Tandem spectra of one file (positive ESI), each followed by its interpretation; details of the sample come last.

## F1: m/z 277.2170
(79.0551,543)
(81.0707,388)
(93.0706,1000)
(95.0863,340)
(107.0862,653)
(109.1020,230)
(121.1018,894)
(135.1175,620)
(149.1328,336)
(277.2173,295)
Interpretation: Ion formula C18H29O2+; adduct and structure open. Confidence 1.00. RT 18.0 min.
Peak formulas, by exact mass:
- 79.0551: C6H7+
- 81.0707: C6H9+
- 93.0706: C7H9+
- 95.0863: C7H11+
- 107.0862: C8H11+
- 109.1020: C8H13+
- 121.1018: C9H13+
- 135.1175: C10H15+
- 149.1328: C11H17+
- 277.2173: C18H29O2+ precursor

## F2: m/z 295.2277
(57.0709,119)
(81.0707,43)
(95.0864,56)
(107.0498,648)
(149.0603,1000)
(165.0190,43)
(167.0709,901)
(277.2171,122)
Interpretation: Ion formula C18H31O3+; adduct and structure open. Confidence 1.00. RT 18.0 min.
Peak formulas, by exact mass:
- 57.0709: C4H9+
- 81.0707: C6H9+
- 95.0864: C7H11+
- 107.0498: C7H7O+
- 149.0603: C9H9O2+
- 167.0709: C9H11O3+
- 277.2171: C18H29O2+ (H2O lost)

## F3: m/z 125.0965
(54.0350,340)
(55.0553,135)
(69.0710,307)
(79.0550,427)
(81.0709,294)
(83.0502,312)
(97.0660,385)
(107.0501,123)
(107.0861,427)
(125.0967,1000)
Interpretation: Ion formula C8H13O+; adduct and structure open. Confidence 1.00. RT 18.0 min.
Peak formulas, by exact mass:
- 55.0553: C4H7+ (C4H6O lost)
- 69.0710: C5H9+ (C3H4O lost)
- 79.0550: C6H7+ (C2H6O lost)
- 81.0709: C6H9+ (C2H4O lost)
- 83.0502: C5H7O+ (C3H6 lost)
- 97.0660: C6H9O+ (C2H4 lost)
- 107.0861: C8H11+ (H2O lost)
- 125.0967: C8H13O+ precursor

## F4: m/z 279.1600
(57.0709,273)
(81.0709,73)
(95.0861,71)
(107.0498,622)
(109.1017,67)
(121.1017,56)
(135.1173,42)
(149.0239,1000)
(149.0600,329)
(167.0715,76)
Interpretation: Ion C16H23O4+, likely [M+H]+ of C16H22O4; structure open. Confidence 0.99. RT 18.0 min.
Peak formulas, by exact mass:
- 57.0709: C4H9+
- 81.0709: C6H9+
- 95.0861: C7H11+
- 107.0498: C7H7O+
- 109.1017: C8H13+
- 121.1017: C9H13+
- 135.1173: C10H15+
- 149.0239: C8H5O3+
- 149.0600: C9H9O2+
- 167.0715: C9H11O3+

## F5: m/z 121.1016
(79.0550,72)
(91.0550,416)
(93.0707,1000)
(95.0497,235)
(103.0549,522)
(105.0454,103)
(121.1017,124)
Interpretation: Ion formula C9H13+; adduct and structure open. Confidence 1.00. RT 18.0 min.
Peak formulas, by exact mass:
- 79.0550: C6H7+ (C3H6 lost)
- 91.0550: C7H7+ (C2H6 lost)
- 93.0707: C7H9+ (C2H4 lost)
- 121.1017: C9H13+ precursor
Possible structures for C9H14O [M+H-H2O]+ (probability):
- 0.06 2-methylocta-3,5,7-trien-2-ol, C=CC=CC=CC(C)(C)O
- 0.06 nona-3,5,7-trien-2-ol, CC=CC=CC=CC(C)O
- 0.04 2,6-dimethylhept-5-en-3-yn-2-ol, CC(C)=CC#CC(C)(C)O
- 0.84 something else

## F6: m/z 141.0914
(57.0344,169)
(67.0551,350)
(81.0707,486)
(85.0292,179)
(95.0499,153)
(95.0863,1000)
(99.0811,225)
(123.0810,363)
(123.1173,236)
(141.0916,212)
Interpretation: Ion C8H13O2+, likely [M+H]+ of C8H12O2; structure open. Confidence 0.81. RT 18.0 min.
Peak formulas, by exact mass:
- 57.0344: C3H5O+ (C5H8O lost)
- 67.0551: C5H7+ (C3H6O2 lost)
- 81.0707: C6H9+ (C2H4O2 lost)
- 85.0292: C4H5O2+ (C4H8 lost)
- 95.0499: C6H7O+ (C2H6O lost)
- 95.0863: C7H11+ (CH2O2 lost)
- 99.0811: C6H11O+ (C2H2O lost)
- 123.0810: C8H11O+ (H2O lost)
- 141.0916: C8H13O2+ precursor

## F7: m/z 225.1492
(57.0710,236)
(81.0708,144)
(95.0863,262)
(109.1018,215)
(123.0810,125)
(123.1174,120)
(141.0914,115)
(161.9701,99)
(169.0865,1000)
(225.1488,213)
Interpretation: Ion formula C13H21O3+; adduct and structure open. Confidence 1.00. RT 18.0 min.
Peak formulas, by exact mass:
- 57.0710: C4H9+
- 81.0708: C6H9+
- 95.0863: C7H11+
- 109.1018: C8H13+
- 123.0810: C8H11O+
- 123.1174: C9H15+
- 141.0914: C8H13O2+ (C5H8O lost)
- 169.0865: C9H13O3+ (C4H8 lost)
- 225.1488: C13H21O3+ precursor

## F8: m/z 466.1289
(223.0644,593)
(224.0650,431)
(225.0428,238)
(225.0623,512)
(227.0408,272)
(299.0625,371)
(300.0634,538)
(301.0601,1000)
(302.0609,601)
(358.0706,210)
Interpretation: Unassigned. RT 18.0 min.

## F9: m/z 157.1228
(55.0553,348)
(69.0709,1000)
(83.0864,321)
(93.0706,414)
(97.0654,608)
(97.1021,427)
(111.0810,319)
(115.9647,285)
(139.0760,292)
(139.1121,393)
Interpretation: Ion C9H17O2+, likely [M+H]+ of C9H16O2; structure open. Likely class: Lactones. Confidence 0.95. RT 18.0 min.
Peak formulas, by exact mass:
- 55.0553: C4H7+
- 69.0709: C5H9+ (C4H8O2 lost)
- 83.0864: C6H11+ (C3H6O2 lost)
- 93.0706: C7H9+ (C2H8O2 lost)
- 97.0654: C6H9O+ (C3H8O lost)
- 97.1021: C7H13+ (C2H4O2 lost)
- 111.0810: C7H11O+ (C2H6O lost)
- 139.1121: C9H15O+ (H2O lost)
Possible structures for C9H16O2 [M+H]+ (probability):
- 0.04 Hept-trans-2-en-1-yl acetate, CCCCC=CCOC(C)=O
- 0.04 hex-2-en-1-yl propanoate, CCCC=CCOC(=O)CC
- 0.04 Delta-nonalactone, CCCCC1CCCC(=O)O1
- 0.03 Allyl hexanoate, C=CCOC(=O)CCCCC
- 0.85 something else

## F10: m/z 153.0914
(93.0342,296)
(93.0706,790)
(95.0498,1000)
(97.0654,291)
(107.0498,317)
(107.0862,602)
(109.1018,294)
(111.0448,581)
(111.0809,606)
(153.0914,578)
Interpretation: Ion formula C9H13O2+; adduct and structure open. Confidence 1.00. RT 18.0 min.
Peak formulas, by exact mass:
- 93.0342: C6H5O+ (C3H8O lost)
- 93.0706: C7H9+ (C2H4O2 lost)
- 95.0498: C6H7O+ (C3H6O lost)
- 97.0654: C6H9O+ (C3H4O lost)
- 107.0498: C7H7O+ (C2H6O lost)
- 107.0862: C8H11+ (CH2O2 lost)
- 109.1018: C8H13+ (CO2 lost)
- 111.0448: C6H7O2+ (C3H6 lost)
- 111.0809: C7H11O+ (C2H2O lost)
- 153.0914: C9H13O2+ precursor

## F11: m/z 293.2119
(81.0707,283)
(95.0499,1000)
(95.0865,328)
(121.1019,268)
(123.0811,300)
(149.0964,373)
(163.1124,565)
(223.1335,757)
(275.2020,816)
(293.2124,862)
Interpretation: Ion formula C18H29O3+; adduct and structure open. Confidence 1.00. RT 18.0 min.
Peak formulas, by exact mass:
- 81.0707: C6H9+
- 95.0499: C6H7O+
- 95.0865: C7H11+
- 121.1019: C9H13+
- 123.0811: C8H11O+
- 149.0964: C10H13O+
- 163.1124: C11H15O+
- 223.1335: C13H19O3+ (C5H10 lost)
- 275.2020: C18H27O2+ (H2O lost)
- 293.2124: C18H29O3+ precursor

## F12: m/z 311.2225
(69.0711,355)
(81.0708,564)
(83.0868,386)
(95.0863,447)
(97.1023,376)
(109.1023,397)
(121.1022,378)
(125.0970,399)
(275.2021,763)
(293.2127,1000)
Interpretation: Ion formula C18H31O4+; adduct and structure open. Confidence 1.00. RT 18.1 min.
Peak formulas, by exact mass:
- 69.0711: C5H9+
- 81.0708: C6H9+
- 83.0868: C6H11+
- 95.0863: C7H11+
- 97.1023: C7H13+
- 109.1023: C8H13+
- 121.1022: C9H13+
- 125.0970: C8H13O+
- 275.2021: C18H27O2+ (2 H2O lost)
- 293.2127: C18H29O3+ (H2O lost)

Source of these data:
Organism: Mus musculus
MS platform: Q-Exactive
Study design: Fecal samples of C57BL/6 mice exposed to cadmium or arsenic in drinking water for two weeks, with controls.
Run details: strain: C57BL/6; medium: drinking water; time: 2 weeks exposure; material: feces; method: nanoLC Q-Exactive positive DDA
Dataset: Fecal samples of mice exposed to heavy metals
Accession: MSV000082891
